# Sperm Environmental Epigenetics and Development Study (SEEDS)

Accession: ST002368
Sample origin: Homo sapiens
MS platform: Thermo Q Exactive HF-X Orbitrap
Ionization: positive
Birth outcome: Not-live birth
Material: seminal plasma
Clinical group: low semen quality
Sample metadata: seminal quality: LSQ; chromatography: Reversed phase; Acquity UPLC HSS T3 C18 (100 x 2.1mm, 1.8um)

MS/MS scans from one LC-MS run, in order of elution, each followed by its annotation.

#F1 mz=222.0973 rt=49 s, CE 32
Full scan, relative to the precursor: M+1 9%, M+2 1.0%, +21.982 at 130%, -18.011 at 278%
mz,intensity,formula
60.0448,5,C2H6NO+
84.0444,33,C4H6NO+
96.0443,7,C5H6NO+
98.0602,6,C5H8NO+
126.0551,100,C6H8NO2+
138.0551,68,C7H8NO2+
144.0656,36,C6H10NO3+
168.0657,18,C8H10NO3+
186.0764,25,C8H12NO4+
204.0866,23,C8H14NO5+
Call: Neutral formula C8H15NO6 ([M+H]+); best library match N-acetylglucosamine, SMILES OCC1OC(O)C(N=C(C)O)C(O)C1O. Alternative with the same formula: N-Acetyl-D-Mannosamine (CC(O)=NC(C=O)C(O)C(O)C(O)CO).

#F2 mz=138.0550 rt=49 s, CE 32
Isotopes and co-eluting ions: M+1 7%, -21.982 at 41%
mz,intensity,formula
69.0337,23,C4H5O+
82.0651,8,C5H8N+
96.0445,79,C5H6NO+
97.0284,6,C5H5O2+
110.0600,6,C6H8NO+
138.0551,100,precursor
Call: Composition C7H8NO2+; not identified further.

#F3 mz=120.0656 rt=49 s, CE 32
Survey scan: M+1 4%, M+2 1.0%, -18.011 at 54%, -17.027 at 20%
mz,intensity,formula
56.0498,45,C3H6N+
74.0601,100,C3H8NO+
84.0447,10,C4H6NO+
102.0553,31,C4H8NO2+
120.0674,10,
Call: Composition C4H10NO3+; not identified further. Likely class: Carboxylic acids and derivatives.

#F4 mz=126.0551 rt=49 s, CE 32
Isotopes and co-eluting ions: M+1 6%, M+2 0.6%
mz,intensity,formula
81.0336,4,C5H5O+
84.0445,100,C4H6NO+
96.0449,6,C5H6NO+
98.0599,6,C5H8NO+
108.0442,5,C6H6NO+
109.0287,10,C6H5O2+
126.0549,19,precursor
Call: Composition C6H8NO2+; not identified further. Possibly formed in the source.

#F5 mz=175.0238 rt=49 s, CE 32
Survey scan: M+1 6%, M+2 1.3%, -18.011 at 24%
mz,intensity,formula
60.0558,8,
70.0653,13,
83.0128,50,C4H3O2+
101.0234,100,C4H5O3+
111.0077,5,C5H3O3+
116.0708,12,
129.0184,21,C5H5O4+
130.0976,4,
139.0025,7,
157.0131,13,C6H5O5+
158.0922,4,
Call: Putatively Aconitic acid (C6H6O6, [M+H]+): C(=CC(=O)O)(CC(=O)O)C(=O)O

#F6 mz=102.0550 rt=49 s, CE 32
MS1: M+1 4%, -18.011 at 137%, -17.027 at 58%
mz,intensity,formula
56.0498,39,C3H6N+
60.0447,100,C2H6NO+
71.0729,7,
84.0167,5,
84.0447,14,C4H6NO+
84.9599,8,
85.0285,32,C4H5O2+
87.0677,11,
102.0551,24,precursor
Call: Composition C4H8NO2+; not identified further. Possibly formed in the source.

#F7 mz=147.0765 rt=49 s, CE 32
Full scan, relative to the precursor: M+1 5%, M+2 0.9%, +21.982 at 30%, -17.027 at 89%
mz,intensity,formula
83.0126,8,
84.0445,100,C4H6NO+
84.0808,35,
101.0226,5,
102.0550,22,C4H8NO2+
130.0501,80,C5H8NO3+
130.0843,15,
Call: C5H10N2O3, seen as [M+H]+. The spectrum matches Glutamine, N=C(O)CCC(N)C(=O)O (MSI level 2).

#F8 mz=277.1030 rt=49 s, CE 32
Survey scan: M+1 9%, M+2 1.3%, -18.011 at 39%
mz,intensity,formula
84.0444,100,C4H6NO+
102.0551,33,C4H8NO2+
130.0500,83,C5H8NO3+
148.0604,97,C5H10NO4+
168.0656,6,C8H10NO3+
195.0762,6,C9H11N2O3+
196.0602,4,C9H10NO4+
213.0876,7,C9H13N2O4+
214.0709,10,C9H12NO5+
241.0817,36,C10H13N2O5+
259.0921,42,C10H15N2O6+
260.0752,9,
277.1016,21,precursor
Call: Composition C10H17N2O7+; not identified further.

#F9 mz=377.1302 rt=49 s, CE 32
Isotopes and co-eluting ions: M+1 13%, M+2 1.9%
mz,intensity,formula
76.0396,7,C2H6NO2+
84.0446,13,C4H6NO+
88.0392,12,C3H6NO2+
96.0444,6,C5H6NO+
102.0549,32,C4H8NO2+
110.0238,10,C5H4NO2+
124.0393,17,
131.0453,5,C4H7N2O3+
141.0659,58,C6H9N2O2+
145.0614,4,
156.0292,21,C6H6NO4+
159.0765,84,C6H11N2O3+
173.0559,27,C6H9N2O4+
187.0714,78,C7H11N2O4+
191.0663,100,C6H11N2O5+
227.0659,8,C9H11N2O5+
284.0893,6,
302.0985,18,C11H16N3O7+
359.1194,8,
Call: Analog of Epitalon (CC(N)C(=O)NC(CCC(=O)O)C(=O)NC(CC(=O)O)C(=O)NCC(=O)O); mass difference -14.0157, -CH2. So [M+H]+ of C13H20N4O9. The formula is firmer than the structure.

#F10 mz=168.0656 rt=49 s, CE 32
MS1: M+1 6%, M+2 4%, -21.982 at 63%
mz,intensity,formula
81.0338,4,C5H5O+
96.0444,36,C5H6NO+
98.0601,19,C5H8NO+
109.0289,4,C6H5O2+
122.0599,8,
126.0551,40,C6H8NO2+
138.0550,100,C7H8NO2+
150.0550,8,C8H8NO2+
168.0655,12,precursor
Call: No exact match. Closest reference: N-acetylglucosamine, CC(O)=NC1C(O)OC(CO)C(O)C1O ([M+H-2H2O]+ 186.0761), shifted by -18.0106 (-H2O). That gives C8H10NO3+. The link is tentative.

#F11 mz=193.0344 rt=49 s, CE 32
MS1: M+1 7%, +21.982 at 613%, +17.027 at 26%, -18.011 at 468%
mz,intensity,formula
83.0128,25,C4H3O2+
101.0235,100,C4H5O3+
129.0184,42,C5H5O4+
147.0296,8,C5H7O5+
157.0132,31,C6H5O5+
175.0249,5,C6H7O6+
Call: Likely formula C6H8O7 ([M+H]+, ion C6H9O7+).
Candidates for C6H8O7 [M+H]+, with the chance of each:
3-hydroxypropane-1,1,3-tricarboxylic acid, O=C(O)C(O)CC(C(=O)O)C(=O)O 0.12
Isocitric acid, O=C(O)CC(C(=O)O)C(O)C(=O)O 0.12
2-(formyloxymethyl)-3-hydroxybutanedioic acid, O=COCC(C(=O)O)C(O)C(=O)O 0.07
Citric acid, O=C(O)CC(O)(CC(=O)O)C(=O)O 0.07
5-dehydro-4-deoxy-glucaric acid, O=C(O)C(=O)CC(O)C(O)C(=O)O 0.06
something else 0.56

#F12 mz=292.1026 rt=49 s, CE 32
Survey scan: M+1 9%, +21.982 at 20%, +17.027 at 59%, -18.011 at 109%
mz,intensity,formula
84.0445,23,C4H6NO+
85.0284,11,C4H5O2+
97.0288,11,C5H5O2+
121.0286,26,C7H5O2+
126.0547,22,C6H8NO2+
130.0499,22,C5H8NO3+
138.0552,17,C7H8NO2+
150.0549,11,C8H8NO2+
151.0392,11,C8H7O3+
167.0339,22,C8H7O4+
172.0604,12,C7H10NO4+
177.9561,36,
196.0607,20,C9H10NO4+
197.0432,17,
201.9564,17,
214.0712,17,C9H12NO5+
226.0696,21,
232.0826,14,C9H14NO6+
246.0979,17,C10H16NO6+
256.0831,15,
274.0930,43,C11H16NO7+
292.1025,100,precursor
Call: Composition C11H18NO8+; not identified further.

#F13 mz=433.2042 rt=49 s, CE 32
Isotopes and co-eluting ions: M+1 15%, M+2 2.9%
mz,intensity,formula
60.0559,5,
70.0653,14,C4H8N+
84.0445,13,C4H6NO+
102.0551,10,C4H8NO2+
112.0872,6,C5H10N3+
115.0868,6,C5H11N2O+
116.0708,15,C5H10NO2+
129.0660,4,C5H9N2O2+
130.0979,4,C5H12N3O+
158.0929,18,C6H12N3O2+
167.0810,4,C8H11N2O2+
175.1193,49,C6H15N4O2+
195.0765,5,C9H11N2O3+
227.1026,4,C10H15N2O4+
231.0975,6,C9H15N2O5+
241.0812,4,
269.1236,4,C10H21O8+
304.1616,25,C11H22N5O5+
398.1662,5,C16H24N5O7+
415.1939,10,C16H27N6O7+
416.1806,5,
433.2044,100,precursor
Call: Likely formula C16H28N6O8 ([M+H]+, ion C16H29N6O8+). Likely class: Polypeptides.
Candidates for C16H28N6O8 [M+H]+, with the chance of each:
glutamylglutamylarginine, NC(N)=NCCCC(NC(=O)C(CCC(=O)O)NC(=O)C(N)CCC(=O)O)C(=O)O 0.43
something else 0.57

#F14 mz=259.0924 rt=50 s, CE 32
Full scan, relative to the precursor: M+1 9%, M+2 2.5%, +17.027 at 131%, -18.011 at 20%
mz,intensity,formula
70.0652,5,C4H8N+
84.0445,100,C4H6NO+
84.0810,11,C5H10N+
85.0845,5,
102.0551,14,C4H8NO2+
127.0505,16,C5H7N2O2+
129.1022,13,C6H13N2O+
130.0501,47,C5H8NO3+
130.1059,13,
131.0894,4,
148.0605,27,C5H10NO4+
167.0820,5,C8H11N2O2+
195.0765,10,C9H11N2O3+
213.0864,7,C9H13N2O4+
241.0828,31,C10H13N2O5+
241.1376,5,
259.0940,14,precursor
Call: Composition C10H15N2O6+; not identified further.

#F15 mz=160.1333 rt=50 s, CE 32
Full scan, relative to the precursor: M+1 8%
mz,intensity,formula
55.0546,4,C4H7+
60.0811,12,C3H10N+
83.0494,3,C5H7O+
91.0538,2,
96.0445,1,
101.0598,27,C5H9O2+
110.0715,8,
119.0495,2,
136.0754,3,
147.0445,2,
156.0772,4,
160.1333,100,precursor
Call: Composition C8H18NO2+; not identified further.

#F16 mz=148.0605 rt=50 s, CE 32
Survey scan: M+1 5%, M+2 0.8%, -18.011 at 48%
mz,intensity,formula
84.0445,100,C4H6NO+
102.0549,39,C4H8NO2+
130.0498,35,C5H8NO3+
148.0615,10,precursor
Call: C5H9NO4, seen as [M+H]+. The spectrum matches glutamic acid, NC(CCC(=O)O)C(=O)O (MSI level 2). Possibly an in-source product of F14.

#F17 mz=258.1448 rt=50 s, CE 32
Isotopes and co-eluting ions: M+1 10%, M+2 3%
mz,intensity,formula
84.0445,18,C4H6NO+
84.0808,36,C5H10N+
101.1074,3,C5H13N2+
102.0550,6,C4H8NO2+
104.1070,13,
129.1023,72,C6H13N2O+
130.0865,22,C6H12NO2+
147.1128,15,C6H15N2O2+
157.0976,9,
195.1130,4,C10H15N2O2+
222.1234,8,
240.1344,14,C11H18N3O3+
241.1230,4,
258.1456,100,precursor
Call: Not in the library, but it fragments like a known compound (NC(CCCCNC(=O)CCC(N)C(=O)O)C(=O)O) offset by -18.0106 = -H2O. That gives C11H20N3O4+. Treat the relationship as a lead only.

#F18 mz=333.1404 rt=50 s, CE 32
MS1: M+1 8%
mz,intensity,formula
70.0286,9,C3H4NO+
74.0598,11,C3H8NO+
84.0445,47,C4H6NO+
84.0808,14,C5H10N+
87.0553,76,C3H7N2O+
98.0967,16,C6H12N+
106.0501,15,C3H8NO3+
110.0716,20,C5H8N3+
124.0395,48,C6H6NO2+
129.0661,11,C5H9N2O2+
130.0503,34,C5H8NO3+
141.0660,9,C6H9N2O2+
145.0610,28,C5H9N2O3+
158.0917,10,C6H12N3O2+
169.0622,13,
170.0448,81,C7H8NO4+
186.0879,19,C7H12N3O3+
187.0713,100,C7H11N2O4+
204.0980,85,C7H14N3O4+
205.0822,16,C7H13N2O5+
227.0650,13,
333.1375,20,precursor
Call: Likely formula C12H20N4O7 ([M+H]+, ion C12H21N4O7+).
Candidates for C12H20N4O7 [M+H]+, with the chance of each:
CC(NC(=O)C(CC(N)=O)NC(=O)CCC(N)C(=O)O)C(=O)O (in silico) 0.11
something else 0.89

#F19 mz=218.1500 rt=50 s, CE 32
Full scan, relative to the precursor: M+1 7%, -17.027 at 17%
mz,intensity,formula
84.0445,29,C4H6NO+
84.0809,100,C5H10N+
85.0483,7,
101.1071,4,C5H13N2+
129.1023,18,C6H13N2O+
147.1132,7,C6H15N2O2+
175.1190,7,
200.0923,9,
201.1236,26,C9H17N2O3+
218.1493,38,precursor
Call: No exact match. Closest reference: H-Lys-Leu-OH, CC(C)CC(NC(=O)C(N)CCCCN)C(=O)O ([M+H]+ 260.1969), shifted by -42.0470 (-C3H6). Likely C9H19N3O3, observed as [M+H]+. The scaffold is a hypothesis.

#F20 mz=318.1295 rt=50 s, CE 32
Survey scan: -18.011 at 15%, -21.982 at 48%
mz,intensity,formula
83.0604,16,C4H7N2+
84.0444,7,C4H6NO+
84.0811,8,C5H10N+
95.0605,49,C5H7N2+
110.0716,55,C5H8N3+
136.0757,18,C8H10NO+
138.1027,18,C7H12N3+
156.0771,100,C6H10N3O2+
166.0614,5,C7H8N3O2+
178.0972,14,C9H12N3O+
190.0976,98,C10H12N3O+
202.0974,6,C11H12N3O+
208.1065,5,
220.1086,21,C11H14N3O2+
222.0873,15,C10H12N3O3+
234.0891,6,
236.1030,37,C11H14N3O3+
238.1195,19,C11H16N3O3+
282.1083,22,C12H16N3O5+
284.0989,4,
300.1191,55,C12H18N3O6+
301.1303,15,
Call: Likely formula C12H19N3O7 ([M+H]+, ion C12H20N3O7+). Likely class: Carboxylic acids and derivatives.
Candidates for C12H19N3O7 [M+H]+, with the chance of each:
<small>D</small>-Fructose-<small>L</small>-histidine, O=C(O)C(Cc1cnc[nH]1)NCC(=O)C(O)C(O)C(O)CO 0.19
N-(1-Deoxy-1-fructosyl)histidine, O=C(O)C(Cc1c[nH]cn1)NCC1(O)OC(CO)C(O)C1O 0.12
O=C(O)C(Cc1cnc[nH]1)NCC1(O)OCC(O)C(O)C1O 0.05
something else 0.64

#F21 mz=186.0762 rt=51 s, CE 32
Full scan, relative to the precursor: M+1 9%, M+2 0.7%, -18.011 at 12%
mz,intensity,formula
60.0447,7,C2H6NO+
84.0443,7,C4H6NO+
96.0445,14,C5H6NO+
97.0285,7,C5H5O2+
98.0601,17,C5H8NO+
108.0439,4,C6H6NO+
109.0286,7,C6H5O2+
126.0551,46,C6H8NO2+
127.0390,6,C6H7O3+
138.0550,100,C7H8NO2+
144.0657,73,C6H10NO3+
168.0654,18,C8H10NO3+
186.0763,36,precursor
Call: Composition C8H12NO4+; not identified further. Possibly formed in the source.

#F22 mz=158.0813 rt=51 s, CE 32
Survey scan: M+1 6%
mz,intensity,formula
70.0652,100,C4H8N+
158.0810,41,precursor
Call: Composition C7H12NO3+; not identified further.

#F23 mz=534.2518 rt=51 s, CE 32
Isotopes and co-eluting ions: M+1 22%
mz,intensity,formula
60.0556,3,
70.0652,13,C4H8N+
74.0601,4,C3H8NO+
84.0445,9,C4H6NO+
102.0551,7,C4H8NO2+
112.0872,5,C5H10N3+
115.0871,5,C5H11N2O+
116.0709,11,C5H10NO2+
140.0705,7,C7H10NO2+
154.0613,5,C6H8N3O2+
158.0932,10,C6H12N3O2+
168.0649,4,C8H10NO3+
175.1192,33,C6H15N4O2+
185.0894,3,
203.1031,13,C8H15N2O4+
227.1031,3,C10H15N2O4+
231.0979,10,C9H15N2O5+
269.1261,7,C13H19NO5+•
287.1351,7,C11H19N4O5+
304.1617,30,C11H22N5O5+
490.2243,5,C18H32N7O9+
534.2526,100,precursor
Call: Likely formula C20H35N7O10 ([M+H]+, ion C20H36N7O10+).
Candidates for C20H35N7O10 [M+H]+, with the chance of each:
CC(O)C(N)C(=O)NC(CCC(=O)O)C(=O)NC(CCC(=O)O)C(=O)NC(CCCNC(=N)N)C(=O)O (in silico) 0.18
something else 0.82

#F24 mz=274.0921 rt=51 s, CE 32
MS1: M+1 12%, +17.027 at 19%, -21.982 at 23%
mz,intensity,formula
60.0447,15,C2H6NO+
70.0653,37,C4H8N+
96.0447,10,C5H6NO+
103.0391,12,C4H7O3+
120.0446,10,C7H6NO+
121.0286,100,C7H5O2+
150.0553,18,C8H8NO2+
151.0395,23,C8H7O3+
166.0496,16,C8H8NO3+
167.0341,68,C8H7O4+
172.0611,15,C7H10NO4+
175.1195,32,
178.0500,13,C9H8NO3+
179.0340,26,C9H7O4+
196.0606,30,C9H10NO4+
197.0448,50,C9H9O5+
214.0711,18,C9H12NO5+
215.0552,12,C9H11O6+
232.0814,15,C9H14NO6+
256.0827,12,C11H14NO6+
257.1603,18,
274.0937,64,precursor
Call: Composition C11H16NO7+; not identified further.

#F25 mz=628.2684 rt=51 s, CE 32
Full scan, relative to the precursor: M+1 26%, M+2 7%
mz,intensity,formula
84.0444,14,C4H6NO+
88.0393,8,C3H6NO2+
101.0710,20,C4H9N2O+
110.0714,100,C5H8N3+
133.0609,26,C4H9N2O3+
156.0769,8,C6H10N3O2+
220.1191,8,
221.1035,19,C10H13N4O2+
227.0661,6,C9H11N2O5+
239.1138,30,C10H15N4O3+
244.0926,20,C9H14N3O5+
248.1147,6,C11H14N5O2+
249.0980,14,
257.1243,40,
350.1451,8,
367.1725,6,
368.1571,6,C15H22N5O6+
372.1487,6,C9H22N7O9+
481.2150,6,
509.2108,9,C20H29N8O8+
610.2571,10,C24H36N9O10+
628.2689,50,precursor
Call: Likely formula C24H37N9O11 ([M+H]+, ion C24H38N9O11+). Likely class: Polypeptides.
Candidates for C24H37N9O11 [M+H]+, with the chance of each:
CC(O)C(NC(=O)C(Cc1cnc[nH]1)NC(=O)C(CCC(N)=O)NC(=O)C(CCC(N)=O)NC(=O)C(N)CC(=O)O)C(=O)O (in silico) 0.20
something else 0.80
